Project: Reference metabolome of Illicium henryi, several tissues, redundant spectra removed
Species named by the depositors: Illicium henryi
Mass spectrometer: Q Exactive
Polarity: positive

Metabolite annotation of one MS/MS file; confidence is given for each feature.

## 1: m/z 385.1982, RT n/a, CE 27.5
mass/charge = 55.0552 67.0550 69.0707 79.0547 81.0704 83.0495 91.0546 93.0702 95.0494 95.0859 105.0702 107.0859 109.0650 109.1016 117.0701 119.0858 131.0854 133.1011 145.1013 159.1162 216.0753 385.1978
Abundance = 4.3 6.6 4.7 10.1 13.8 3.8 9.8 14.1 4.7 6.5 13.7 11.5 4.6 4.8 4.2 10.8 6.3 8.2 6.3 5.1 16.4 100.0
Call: Likely formula C21H30O5 ([M+Na]+, ion C21H30NaO5+). Confidence 0.71.
Peak assignments: m/z 385.1978 C21H30NaO5+ precursor; m/z 216.0753 C11H13NaO3+•; m/z 159.1162 C12H15+; m/z 145.1013 C11H13+; m/z 133.1011 C10H13+; m/z 131.0854 C10H11+; m/z 119.0858 C9H11+; m/z 117.0701 C9H9+; m/z 109.1016 C8H13+; m/z 109.0650 C7H9O+; m/z 107.0859 C8H11+; m/z 105.0702 C8H9+; m/z 95.0859 C7H11+; m/z 95.0494 C6H7O+; m/z 93.0702 C7H9+; m/z 91.0546 C7H7+; m/z 83.0495 C5H7O+; m/z 81.0704 C6H9+; m/z 79.0547 C6H7+; m/z 69.0707 C5H9+; m/z 67.0550 C5H7+; m/z 55.0552 C4H7+

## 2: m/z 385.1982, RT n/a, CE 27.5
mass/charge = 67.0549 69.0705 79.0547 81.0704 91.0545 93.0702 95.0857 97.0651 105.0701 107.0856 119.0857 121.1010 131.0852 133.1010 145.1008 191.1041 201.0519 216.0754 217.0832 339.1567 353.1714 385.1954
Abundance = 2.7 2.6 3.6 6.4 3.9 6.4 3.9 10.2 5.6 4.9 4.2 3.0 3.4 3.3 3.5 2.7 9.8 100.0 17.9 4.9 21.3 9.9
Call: Likely formula C21H30O5 ([M+Na]+, ion C21H30NaO5+). Confidence 0.97.
Peak assignments: m/z 385.1954 C21H30NaO5+ precursor; m/z 339.1567 C19H24NaO4+ (C2H6O lost); m/z 217.0832 C11H14NaO3+; m/z 216.0754 C11H13NaO3+•; m/z 201.0519 C10H10NaO3+; m/z 119.0857 C9H11+; m/z 107.0856 C8H11+; m/z 105.0701 C8H9+; m/z 97.0651 C6H9O+; m/z 93.0702 C7H9+; m/z 81.0704 C6H9+

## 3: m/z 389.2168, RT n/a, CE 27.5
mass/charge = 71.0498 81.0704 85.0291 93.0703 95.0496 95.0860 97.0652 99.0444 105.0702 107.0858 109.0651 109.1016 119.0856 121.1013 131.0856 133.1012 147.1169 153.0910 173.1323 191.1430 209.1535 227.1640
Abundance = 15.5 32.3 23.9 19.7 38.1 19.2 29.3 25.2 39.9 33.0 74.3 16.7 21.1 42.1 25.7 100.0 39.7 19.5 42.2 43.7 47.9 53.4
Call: Likely formula C19H32O8 ([M+H]+, ion C19H33O8+). Confidence 0.94.
Peak assignments: m/z 227.1640 C13H23O3+; m/z 209.1535 C13H21O2+; m/z 191.1430 C13H19O+; m/z 173.1323 C13H17+; m/z 153.0910 C9H13O2+; m/z 147.1169 C11H15+; m/z 133.1012 C10H13+; m/z 131.0856 C10H11+; m/z 121.1013 C9H13+; m/z 119.0856 C9H11+; m/z 109.1016 C8H13+; m/z 109.0651 C7H9O+; m/z 107.0858 C8H11+; m/z 105.0702 C8H9+; m/z 99.0444 C5H7O2+; m/z 97.0652 C6H9O+; m/z 95.0860 C7H11+; m/z 95.0496 C6H7O+; m/z 93.0703 C7H9+; m/z 85.0291 C4H5O2+; m/z 81.0704 C6H9+; m/z 71.0498 C4H7O+

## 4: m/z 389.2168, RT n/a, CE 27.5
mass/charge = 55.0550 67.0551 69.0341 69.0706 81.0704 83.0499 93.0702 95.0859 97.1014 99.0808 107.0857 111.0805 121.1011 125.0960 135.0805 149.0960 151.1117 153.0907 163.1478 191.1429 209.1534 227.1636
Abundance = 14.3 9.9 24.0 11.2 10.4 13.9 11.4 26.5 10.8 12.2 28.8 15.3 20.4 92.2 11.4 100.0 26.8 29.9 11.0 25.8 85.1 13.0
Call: Likely formula C19H32O8 ([M+H]+, ion C19H33O8+). Likely class: Fatty Acyls. Confidence 0.95.
Peak assignments: m/z 227.1636 C13H23O3+; m/z 209.1534 C13H21O2+; m/z 191.1429 C13H19O+; m/z 163.1478 C12H19+; m/z 153.0907 C9H13O2+; m/z 151.1117 C10H15O+; m/z 149.0960 C10H13O+; m/z 135.0805 C9H11O+; m/z 125.0960 C8H13O+; m/z 121.1011 C9H13+; m/z 111.0805 C7H11O+; m/z 107.0857 C8H11+; m/z 99.0808 C6H11O+; m/z 97.1014 C7H13+; m/z 95.0859 C7H11+; m/z 93.0702 C7H9+; m/z 83.0499 C5H7O+; m/z 81.0704 C6H9+; m/z 69.0706 C5H9+; m/z 69.0341 C4H5O+; m/z 67.0551 C5H7+; m/z 55.0550 C4H7+

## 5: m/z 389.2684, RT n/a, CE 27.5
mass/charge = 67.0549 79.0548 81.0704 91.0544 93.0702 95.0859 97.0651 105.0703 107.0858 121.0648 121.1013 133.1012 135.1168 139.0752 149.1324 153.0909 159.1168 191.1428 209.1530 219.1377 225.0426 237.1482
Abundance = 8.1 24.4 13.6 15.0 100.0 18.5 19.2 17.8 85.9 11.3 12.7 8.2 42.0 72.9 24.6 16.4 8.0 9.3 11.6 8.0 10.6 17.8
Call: Likely formula C24H36O4 ([M+H]+, ion C24H37O4+). Confidence 0.82.
Peak assignments: m/z 237.1482 C14H21O3+; m/z 219.1377 C14H19O2+; m/z 209.1530 C13H21O2+; m/z 191.1428 C13H19O+; m/z 159.1168 C12H15+; m/z 153.0909 C9H13O2+; m/z 149.1324 C11H17+; m/z 139.0752 C8H11O2+; m/z 135.1168 C10H15+; m/z 133.1012 C10H13+; m/z 121.1013 C9H13+; m/z 121.0648 C8H9O+; m/z 107.0858 C8H11+; m/z 105.0703 C8H9+; m/z 97.0651 C6H9O+; m/z 95.0859 C7H11+; m/z 93.0702 C7H9+; m/z 91.0544 C7H7+; m/z 81.0704 C6H9+; m/z 79.0548 C6H7+; m/z 67.0549 C5H7+
